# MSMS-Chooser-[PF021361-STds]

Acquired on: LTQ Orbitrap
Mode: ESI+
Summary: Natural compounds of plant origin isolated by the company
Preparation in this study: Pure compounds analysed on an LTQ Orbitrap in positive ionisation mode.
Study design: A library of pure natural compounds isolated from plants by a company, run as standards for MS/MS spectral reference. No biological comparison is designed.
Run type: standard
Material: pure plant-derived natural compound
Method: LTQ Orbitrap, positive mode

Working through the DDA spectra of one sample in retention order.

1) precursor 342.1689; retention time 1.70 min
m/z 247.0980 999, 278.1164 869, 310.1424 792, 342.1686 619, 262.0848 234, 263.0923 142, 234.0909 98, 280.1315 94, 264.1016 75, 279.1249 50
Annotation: Ion formula C20H24NO4+; adduct and structure open.

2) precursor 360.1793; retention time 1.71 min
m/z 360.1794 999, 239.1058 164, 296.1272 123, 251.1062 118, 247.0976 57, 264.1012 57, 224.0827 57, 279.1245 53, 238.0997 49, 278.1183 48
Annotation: Likely formula C20H25NO5 ([M+H]+, ion C20H26NO5+).

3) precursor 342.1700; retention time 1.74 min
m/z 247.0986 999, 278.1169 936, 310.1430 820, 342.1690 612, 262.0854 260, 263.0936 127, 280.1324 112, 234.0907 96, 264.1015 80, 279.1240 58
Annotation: Ion formula C20H24NO4+; adduct and structure open.

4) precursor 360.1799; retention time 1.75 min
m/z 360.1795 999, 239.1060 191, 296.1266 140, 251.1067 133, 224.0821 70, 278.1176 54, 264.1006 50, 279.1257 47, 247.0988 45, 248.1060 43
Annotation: Likely formula C20H25NO5 ([M+H]+, ion C20H26NO5+).

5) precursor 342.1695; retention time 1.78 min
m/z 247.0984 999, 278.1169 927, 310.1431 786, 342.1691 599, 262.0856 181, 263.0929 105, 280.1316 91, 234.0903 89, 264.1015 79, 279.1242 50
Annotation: Ion formula C20H24NO4+; adduct and structure open.

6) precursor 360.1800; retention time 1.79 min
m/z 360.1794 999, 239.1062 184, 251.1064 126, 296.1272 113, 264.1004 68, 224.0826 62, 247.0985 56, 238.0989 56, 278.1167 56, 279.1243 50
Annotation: Likely formula C20H25NO5 ([M+H]+, ion C20H26NO5+).

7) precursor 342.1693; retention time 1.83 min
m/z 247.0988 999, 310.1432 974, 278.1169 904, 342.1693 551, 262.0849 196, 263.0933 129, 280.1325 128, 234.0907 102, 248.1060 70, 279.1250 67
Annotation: Ion formula C20H24NO4+; adduct and structure open.

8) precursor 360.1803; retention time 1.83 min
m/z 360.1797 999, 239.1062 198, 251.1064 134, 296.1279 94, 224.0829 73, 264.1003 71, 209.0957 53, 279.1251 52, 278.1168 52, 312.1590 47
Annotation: Likely formula C20H25NO5 ([M+H]+, ion C20H26NO5+).

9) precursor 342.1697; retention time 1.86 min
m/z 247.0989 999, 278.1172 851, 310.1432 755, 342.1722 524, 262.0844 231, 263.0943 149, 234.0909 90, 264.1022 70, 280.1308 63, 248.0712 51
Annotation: Ion formula C20H24NO4+; adduct and structure open.

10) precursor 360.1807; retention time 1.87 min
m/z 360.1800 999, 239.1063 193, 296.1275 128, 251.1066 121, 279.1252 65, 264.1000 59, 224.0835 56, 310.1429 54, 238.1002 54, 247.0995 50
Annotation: Likely formula C20H25NO5 ([M+H]+, ion C20H26NO5+).

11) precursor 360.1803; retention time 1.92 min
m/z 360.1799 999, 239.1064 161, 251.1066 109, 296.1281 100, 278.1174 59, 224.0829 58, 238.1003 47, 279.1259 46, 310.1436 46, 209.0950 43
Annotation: Likely formula C20H25NO5 ([M+H]+, ion C20H26NO5+).

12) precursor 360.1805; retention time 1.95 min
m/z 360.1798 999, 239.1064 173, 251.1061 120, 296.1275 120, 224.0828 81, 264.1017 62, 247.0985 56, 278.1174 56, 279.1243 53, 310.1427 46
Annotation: Likely formula C20H25NO5 ([M+H]+, ion C20H26NO5+).

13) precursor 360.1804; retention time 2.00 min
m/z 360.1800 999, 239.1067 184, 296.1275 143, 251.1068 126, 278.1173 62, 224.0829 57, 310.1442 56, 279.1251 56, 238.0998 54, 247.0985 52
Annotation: Likely formula C20H25NO5 ([M+H]+, ion C20H26NO5+).

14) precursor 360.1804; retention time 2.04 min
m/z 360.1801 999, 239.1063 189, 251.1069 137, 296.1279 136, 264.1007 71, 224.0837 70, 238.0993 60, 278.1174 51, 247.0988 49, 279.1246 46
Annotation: Likely formula C20H25NO5 ([M+H]+, ion C20H26NO5+).

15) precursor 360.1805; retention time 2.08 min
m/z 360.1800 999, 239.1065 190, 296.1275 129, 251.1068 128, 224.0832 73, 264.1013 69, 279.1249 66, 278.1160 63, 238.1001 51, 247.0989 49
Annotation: Likely formula C20H25NO5 ([M+H]+, ion C20H26NO5+).

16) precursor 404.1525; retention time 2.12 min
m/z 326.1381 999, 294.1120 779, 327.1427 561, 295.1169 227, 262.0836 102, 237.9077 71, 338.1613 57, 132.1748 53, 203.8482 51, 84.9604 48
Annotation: No confident match or formula.

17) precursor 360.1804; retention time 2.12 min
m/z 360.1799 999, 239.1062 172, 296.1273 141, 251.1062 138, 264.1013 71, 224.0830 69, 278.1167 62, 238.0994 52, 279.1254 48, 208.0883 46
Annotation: Likely formula C20H25NO5 ([M+H]+, ion C20H26NO5+).

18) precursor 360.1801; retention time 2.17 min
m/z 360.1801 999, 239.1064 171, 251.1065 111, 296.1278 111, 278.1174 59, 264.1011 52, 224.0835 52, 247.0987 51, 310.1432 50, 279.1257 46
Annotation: Likely formula C20H25NO5 ([M+H]+, ion C20H26NO5+).

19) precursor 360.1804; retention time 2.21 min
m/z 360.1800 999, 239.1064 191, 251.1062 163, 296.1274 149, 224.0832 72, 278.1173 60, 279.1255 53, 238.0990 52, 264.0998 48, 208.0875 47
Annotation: Likely formula C20H25NO5 ([M+H]+, ion C20H26NO5+).

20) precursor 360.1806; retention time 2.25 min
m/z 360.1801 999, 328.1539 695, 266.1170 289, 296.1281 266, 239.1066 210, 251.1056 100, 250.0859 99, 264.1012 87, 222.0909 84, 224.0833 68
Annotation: Likely formula C20H25NO5 ([M+H]+, ion C20H26NO5+).

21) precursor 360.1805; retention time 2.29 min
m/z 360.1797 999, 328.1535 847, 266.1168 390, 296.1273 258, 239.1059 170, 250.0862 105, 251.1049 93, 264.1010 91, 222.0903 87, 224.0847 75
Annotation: Likely formula C20H25NO5 ([M+H]+, ion C20H26NO5+).

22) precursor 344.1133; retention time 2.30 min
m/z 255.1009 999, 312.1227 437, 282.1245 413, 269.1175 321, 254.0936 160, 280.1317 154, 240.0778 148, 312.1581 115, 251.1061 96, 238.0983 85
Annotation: C18H18NO6+ fits the precursor and fragments; [M+H]+ of C18H17NO6. Structure not assigned.

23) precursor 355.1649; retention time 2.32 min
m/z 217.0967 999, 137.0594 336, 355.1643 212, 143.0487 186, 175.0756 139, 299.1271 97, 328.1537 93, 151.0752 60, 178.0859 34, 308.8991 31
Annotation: Likely formula C20H22N2O4 ([M+H]+, ion C20H23N2O4+).

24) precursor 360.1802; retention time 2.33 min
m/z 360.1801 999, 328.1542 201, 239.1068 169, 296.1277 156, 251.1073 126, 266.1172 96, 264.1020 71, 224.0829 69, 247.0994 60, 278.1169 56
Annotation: Likely formula C20H25NO5 ([M+H]+, ion C20H26NO5+).

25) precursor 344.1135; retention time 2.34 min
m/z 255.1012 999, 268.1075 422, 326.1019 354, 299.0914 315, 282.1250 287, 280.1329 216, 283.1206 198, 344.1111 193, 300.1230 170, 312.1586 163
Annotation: Ion formula probably C18H18NO6+.

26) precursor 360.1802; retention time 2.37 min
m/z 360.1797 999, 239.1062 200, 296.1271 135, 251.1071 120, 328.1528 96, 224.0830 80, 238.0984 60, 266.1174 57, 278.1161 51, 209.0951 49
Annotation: Likely formula C20H25NO5 ([M+H]+, ion C20H26NO5+).

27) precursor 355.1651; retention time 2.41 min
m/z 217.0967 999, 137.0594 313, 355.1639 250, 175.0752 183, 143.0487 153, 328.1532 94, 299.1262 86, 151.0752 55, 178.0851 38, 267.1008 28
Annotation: Likely formula C20H22N2O4 ([M+H]+, ion C20H23N2O4+).

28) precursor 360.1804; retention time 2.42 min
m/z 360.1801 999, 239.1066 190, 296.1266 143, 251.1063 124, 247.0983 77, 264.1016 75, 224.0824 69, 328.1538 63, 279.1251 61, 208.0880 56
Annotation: Likely formula C20H25NO5 ([M+H]+, ion C20H26NO5+).

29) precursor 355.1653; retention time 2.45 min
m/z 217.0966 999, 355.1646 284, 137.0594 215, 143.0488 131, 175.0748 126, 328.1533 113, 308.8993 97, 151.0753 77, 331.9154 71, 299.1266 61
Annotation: Likely formula C20H22N2O4 ([M+H]+, ion C20H23N2O4+). Likely class: Isoquinolines and derivatives.

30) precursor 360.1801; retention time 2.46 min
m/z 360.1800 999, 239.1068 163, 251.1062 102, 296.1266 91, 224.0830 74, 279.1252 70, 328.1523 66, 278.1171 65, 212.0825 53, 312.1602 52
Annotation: Likely formula C20H25NO5 ([M+H]+, ion C20H26NO5+).
